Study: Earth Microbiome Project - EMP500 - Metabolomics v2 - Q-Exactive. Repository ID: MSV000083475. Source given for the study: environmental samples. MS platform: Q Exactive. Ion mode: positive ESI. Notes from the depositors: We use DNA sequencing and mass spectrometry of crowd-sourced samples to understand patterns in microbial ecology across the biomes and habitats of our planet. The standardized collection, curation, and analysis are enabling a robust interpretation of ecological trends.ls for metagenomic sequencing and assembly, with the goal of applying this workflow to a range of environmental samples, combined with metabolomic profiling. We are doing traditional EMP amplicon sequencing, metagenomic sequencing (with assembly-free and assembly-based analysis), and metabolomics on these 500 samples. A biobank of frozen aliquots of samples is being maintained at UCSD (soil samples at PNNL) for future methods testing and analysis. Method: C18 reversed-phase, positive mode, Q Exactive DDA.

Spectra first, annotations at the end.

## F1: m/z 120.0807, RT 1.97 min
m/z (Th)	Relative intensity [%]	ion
120.0808	100	C8H10N+ precursor
114.9709	5
103.0541	29	C8H7+
102.0912	4
102.0130	8
97.0076	60
95.0488	2
93.0697	13	C7H9+
92.0494	71	C6H6N+
91.0542	7	C7H7+
80.9913	2
78.9971	8
74.0602	6
65.0388	12	C5H5+
60.9870	3
56.0500	4	C3H6N+
## F2: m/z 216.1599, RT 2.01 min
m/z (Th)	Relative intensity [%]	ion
216.1595	66	C11H22NO3+ precursor
198.1489	100	C11H20NO2+
180.1384	51	C11H18NO+
172.1333	22	C9H18NO2+
171.0917	6
163.1118	6	C11H15O+
162.1279	7	C11H16N+
157.0757	9
157.0258	19
156.1384	15	C9H18NO+
154.1225	9	C9H16NO+
153.1274	7	C10H17O+
152.1435	9	C10H18N+
145.1013	5	C11H13+
135.1166	12	C10H15+
129.1024	6
125.0964	5	C8H13O+
121.1009	10
109.1007	6	C8H13+
98.0600	6	C5H8NO+
95.0853	8	C7H11+
93.0700	5	C7H9+
86.0967	7	C5H12N+
84.0808	23	C5H10N+
82.0653	5	C5H8N+
81.0701	9	C6H9+
72.0447	5	C3H6NO+
70.0655	8	C4H8N+
## F3: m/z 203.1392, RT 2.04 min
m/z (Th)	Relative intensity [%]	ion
203.1392	82	C9H19N2O3+ precursor
186.1276	12
185.1287	22	C9H17N2O2+
142.1226	100	C8H16NO+
130.0652	9
125.0960	47	C8H13O+
124.1119	23	C8H14N+
114.1279	14	C7H16N+
107.0853	15	C8H11+
97.1012	10	C7H13+
89.0345	63	C2H5N2O2+
87.0553	10	C3H7N2O+
86.0964	8	C5H12N+
85.0396	63	C3H5N2O+
84.0809	21	C5H10N+
83.0493	22	C5H7O+
81.0700	8	C6H9+
79.0545	13	C6H7+
71.0858	13	C5H11+
70.0657	9	C4H8N+
67.0544	9	C5H7+
61.0426	6
61.0401	41
60.0448	15	C2H6NO+
58.0592	5
56.0497	6	C3H6N+
55.0548	6	C4H7+
## F4: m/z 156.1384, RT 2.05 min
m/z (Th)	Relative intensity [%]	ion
156.1383	56	C9H18NO+ precursor
138.1280	4	C9H16N+
128.1434	100	C8H18N+
128.1080	3
112.1119	16	C7H14N+
110.0713	66
95.0855	5	C7H11+
95.0603	5
85.0761	8
84.0810	6	C5H10N+
83.0606	4
72.0811	7	C4H10N+
69.0703	17	C5H9+
67.0545	4
56.0500	7	C3H6N+
55.0546	6	C4H7+
## F5: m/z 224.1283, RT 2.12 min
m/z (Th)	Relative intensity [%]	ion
224.1281	72	C12H18NO3+ precursor
206.1175	100	C12H16NO2+
188.1071	6	C12H14NO+
178.1224	17	C11H16NO+
126.1025	19
122.0599	3
109.0760	44
109.0523	3
## F6: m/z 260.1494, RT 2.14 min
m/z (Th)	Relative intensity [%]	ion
260.1516	25	C12H22NO5+ precursor
242.1389	17	C12H20NO4+
225.1110	18
224.1283	87	C12H18NO3+
214.1441	37	C11H20NO3+
207.1011	9	C12H15O3+
201.1122	35	C10H17O4+
200.1279	42	C10H18NO3+
196.1333	100	C11H18NO2+
189.1122	9	C9H17O4+
189.0912	10	C12H13O2+
187.1337	26	C10H19O3+
182.1176	68	C10H16NO2+
178.1228	9	C11H16NO+
165.0910	10	C10H13O2+
164.1076	8	C10H14NO+
161.0961	16	C11H13O+
146.0452	10	C5H8NO4+
133.1011	12
125.0965	10	C8H13O+
123.1167	16	C9H15+
119.0853	11	C9H11+
93.0698	9	C7H9+
86.0965	14	C5H12N+
84.0809	39	C5H10N+
81.0701	9	C6H9+
74.0238	33	C2H4NO2+
70.0654	8	C4H8N+
## F7: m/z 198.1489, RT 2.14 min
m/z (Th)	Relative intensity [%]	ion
198.1487	100	C11H20NO2+ precursor
180.1379	24	C11H18NO+
174.9849	8
156.0760	6
152.1430	7	C10H18N+
128.0706	19	C6H10NO2+
110.0710	8
98.0601	15	C5H8NO+
93.0700	6	C7H9+
86.0600	24	C4H8NO+
84.0809	27	C5H10N+
79.0548	7	C6H7+
72.0810	7	C4H10N+
70.0655	13	C4H8N+
69.0700	6	C5H9+
56.0498	5	C3H6N+
55.0548	6	C4H7+
51.0168	5
## F8: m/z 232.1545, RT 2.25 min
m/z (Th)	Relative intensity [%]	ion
232.1544	32	C11H22NO4+ precursor
196.1330	8	C11H18NO2+
172.1331	100	C9H18NO2+
154.1225	31	C9H16NO+
133.1008	5
109.1011	8	C8H13+
84.0808	3
## F9: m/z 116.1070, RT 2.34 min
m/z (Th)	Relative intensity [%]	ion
116.1069	100	C6H14NO+ precursor
99.0804	4	C6H11O+
98.0963	1
92.9482	1
88.0757	18	C4H10NO+
86.0601	2	C4H8NO+
74.9378	2
74.0602	25	C3H8NO+
71.0858	18	C5H11+
71.0494	2	C4H7O+
70.0654	13	C4H8N+
57.0703	3	C4H9+
57.0340	2	C3H5O+
## F10: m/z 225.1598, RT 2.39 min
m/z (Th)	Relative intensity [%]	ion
225.1597	100	C12H21N2O2+ precursor
207.1492	47	C12H19N2O+
179.1538	5	C11H19N2+
161.0962	6	C11H13O+
143.0855	7	C11H11+
140.1433	15	C9H18N+
140.1069	13	C8H14NO+
139.1229	2	C8H15N2+
126.0913	2
98.0598	3	C5H8NO+
91.0541	7	C7H7+
86.0601	14	C4H8NO+
84.0808	3	C5H10N+
## F11: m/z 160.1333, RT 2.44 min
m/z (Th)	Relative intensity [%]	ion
160.1331	4	C8H18NO2+ precursor
143.1066	22	C8H15O2+
142.1228	7	C8H16NO+
142.0653	9
132.0807	30
132.0442	12
118.0648	7
99.0804	23	C6H11O+
71.0858	36	C5H11+
62.0604	100	C2H8NO+
## F12: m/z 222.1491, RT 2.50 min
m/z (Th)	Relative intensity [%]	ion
222.1487	95	C13H20NO2+ precursor
204.1382	100	C13H18NO+
176.1432	14	C12H18N+
106.0650	5	C7H8N+
93.0571	3
## F13: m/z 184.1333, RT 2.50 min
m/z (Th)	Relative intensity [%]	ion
184.1331	100	C10H18NO2+ precursor
167.1064	3	C10H15O2+
166.1226	41	C10H16NO+
149.0960	3	C10H13O+
148.1118	5	C10H14N+
138.1276	9	C9H16N+
131.0853	3	C10H11+
125.0956	2
124.1124	2
123.1168	2	C9H15+
123.0795	2
121.1012	6
107.0854	5	C8H11+
95.0854	4	C7H11+
93.0697	5	C7H9+
91.0542	1
86.0963	1
84.0808	33	C5H10N+
84.0443	4	C4H6NO+
82.0652	3	C5H8N+
81.0700	9	C6H9+
79.0543	4	C6H7+
71.0493	2	C4H7O+
70.0654	3	C4H8N+
69.0702	3	C5H9+
67.0545	4	C5H7+
56.0499	4	C3H6N+
55.0547	2	C4H7+
## F14: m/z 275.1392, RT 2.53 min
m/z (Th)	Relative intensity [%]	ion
275.1369	13	C15H19N2O3+ precursor
257.1540	3
257.1281	45	C15H17N2O2+
239.1181	3
214.1436	4
158.0600	3
157.0613	5	C6H9N2O3+
147.1123	4
140.0705	93	C7H10NO2+
130.0863	68	C6H12NO2+
130.0650	8	C9H8N+
129.1022	11	C6H13N2O+
120.0806	5	C8H10N+
116.0705	9	C5H10NO2+
115.0504	8	C4H7N2O2+
112.0757	100	C6H10NO+
101.0598	9	C5H9O2+
90.0548	8	C3H8NO2+
88.0393	3
86.0965	10	C5H12N+
85.0841	4
85.0396	8	C3H5N2O+
84.0809	88	C5H10N+
84.0444	4
72.0810	3
70.0653	8	C4H8N+
60.0447	5	C2H6NO+
55.0547	6	C4H7+
## F15: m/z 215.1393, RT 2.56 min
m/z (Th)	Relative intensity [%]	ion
215.1390	100	C10H19N2O3+ precursor
155.1065	87	C9H15O2+
154.1225	26	C9H16NO+
137.0961	4	C9H13O+
126.1276	6	C8H16N+
109.1011	12	C8H13+
99.0549	3
99.0440	6	C5H7O2+
95.0855	27	C7H11+
93.0698	4	C7H9+
87.0553	3
85.0397	16	C3H5N2O+
83.0855	3
71.0494	5	C4H7O+
71.0130	13	C3H3O2+
70.0290	5	C3H4NO+
69.0702	3
67.0545	9	C5H7+
61.0400	41
56.0499	5	C3H6N+
55.0547	4	C4H7+
## F16: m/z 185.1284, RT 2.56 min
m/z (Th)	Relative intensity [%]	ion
185.1284	100	C9H17N2O2+ precursor
168.1018	3	C9H14NO2+
142.1226	40	C8H16NO+
124.1121	5	C8H14N+
112.0394	2	C5H6NO2+
107.0855	5	C8H11+
99.0804	3	C6H11O+
86.0964	2	C5H12N+
86.0601	5	C4H8NO+
84.0809	1
82.0652	12	C5H8N+
81.0700	6	C6H9+
79.0544	6	C6H7+
72.0447	11	C3H6NO+
71.0858	7	C5H11+
68.0498	2	C4H6N+
## F17: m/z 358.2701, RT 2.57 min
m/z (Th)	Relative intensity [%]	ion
358.2705	100	C18H36N3O4+ precursor
341.2439	4	C18H33N2O4+
340.2586	3
242.1750	10	C13H24NO3+
228.1597	7	C12H22NO3+
172.0606	3
171.1495	3
129.1020	6	C6H13N2O+
100.0756	90	C5H10NO+
86.0965	9	C5H12N+
84.0808	11	C5H10N+
72.0810	5	C4H10N+
70.0654	8	C4H8N+
60.0448	4	C2H6NO+
## F18: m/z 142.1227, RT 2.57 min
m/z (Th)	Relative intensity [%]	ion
142.1226	79	C8H16NO+ precursor
125.0960	58	C8H13O+
124.1120	3
107.0855	12	C8H11+
100.1120	18	C6H14N+
100.0756	8	C5H10NO+
97.1011	100	C7H13+
86.0601	19	C4H8NO+
83.0856	85	C6H11+
81.0700	7	C6H9+
79.0543	4
72.0446	3
69.0701	7	C5H9+
69.0338	9	C4H5O+
57.0703	16	C4H9+
55.0547	47	C4H7+
55.0183	5	C3H3O+
## F19: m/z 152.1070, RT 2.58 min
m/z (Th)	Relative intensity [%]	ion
152.1069	17	C9H14NO+ precursor
135.0803	23	C9H11O+
125.0962	11	C8H13O+
124.1120	52	C8H14N+
109.0888	4
109.0648	5	C7H9O+
107.0855	47	C8H11+
105.0698	6	C8H9+
97.1011	5	C7H13+
96.0808	6	C6H10N+
93.0699	20	C7H9+
91.0543	9	C7H7+
83.0856	11	C6H11+
83.0731	7
82.0652	32	C5H8N+
81.0700	24	C6H9+
79.0544	100	C6H7+
70.0653	4
67.0546	28	C5H7+
58.0656	14	C3H8N+
56.0500	4
55.0547	15	C4H7+
## F20: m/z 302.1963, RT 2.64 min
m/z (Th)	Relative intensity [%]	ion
302.1960	100	C15H28NO5+ precursor
284.1856	2
266.1749	32	C15H24NO3+
248.1636	3	C15H22NO2+
238.1803	6	C14H24NO2+
220.1698	2
202.1438	4	C10H20NO3+
184.1330	15	C10H18NO2+
166.1226	7	C10H16NO+
149.0960	5	C10H13O+
140.0705	43	C7H10NO2+
139.1116	2
121.1012	3
112.0756	53	C6H10NO+
101.0597	15	C5H9O2+
100.0756	13	C5H10NO+
93.0698	2
86.0964	3	C5H12N+
84.0809	10	C5H10N+
83.0492	5	C5H7O+
70.0654	2
55.0547	7	C4H7+

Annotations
F1 (120.0807): Ion formula C8H10N+; adduct and structure open.
F2 (216.1599): C11H22NO3+; most likely C11H21NO3 as [M+H]+. No structure assigned.
F3 (203.1392): C9H19N2O3+; most likely C9H18N2O3 as [M+H]+. No structure assigned.
F4 (156.1384): Ion formula C9H18NO+; adduct and structure open.
F5 (224.1283): Ion formula C12H18NO3+; adduct and structure open.
F6 (260.1494): C12H22NO5+; most likely C12H21NO5 as [M+H]+. No structure assigned.
F7 (198.1489): Ion formula C11H20NO2+; adduct and structure open.
F8 (232.1545): Ion formula C11H22NO4+; adduct and structure open.
F9 (116.1070): Ion formula C6H14NO+; adduct and structure open. Class: Fatty Acyls.
F10 (225.1598): Ion formula C12H21N2O2+; adduct and structure open.
F11 (160.1333): Ion formula C8H18NO2+; adduct and structure open. Class: Organonitrogen compounds.
F12 (222.1491): Ion formula C13H20NO2+; adduct and structure open.
F13 (184.1333): Ion formula C10H18NO2+; adduct and structure open.
F14 (275.1392): C15H19N2O3+; most likely C15H18N2O3 as [M+H]+. No structure assigned.
Candidates for C15H18N2O3 [M+H]+, with the chance of each: 10% O=C(O)CCCCNCC(=O)c1c[nH]c2ccccc12 (in silico); 90% none of these
F15 (215.1393): Ion formula C10H19N2O3+; adduct and structure open. May be an in-source fragment.
F16 (185.1284): Ion formula C9H17N2O2+; adduct and structure open.
F17 (358.2701): C18H36N3O4+; most likely C18H35N3O4 as [M+H]+. No structure assigned.
Candidates for C18H35N3O4 [M+H]+, with the chance of each: 22% CC(=O)NCCCNCCCCNC(=O)CCCCCCCC(=O)O (in silico); 78% none of these
F18 (142.1227): Ion formula C8H16NO+; adduct and structure open.
F19 (152.1070): Ion formula C9H14NO+; adduct and structure open.
F20 (302.1963): Ion formula C15H28NO5+; adduct and structure open.
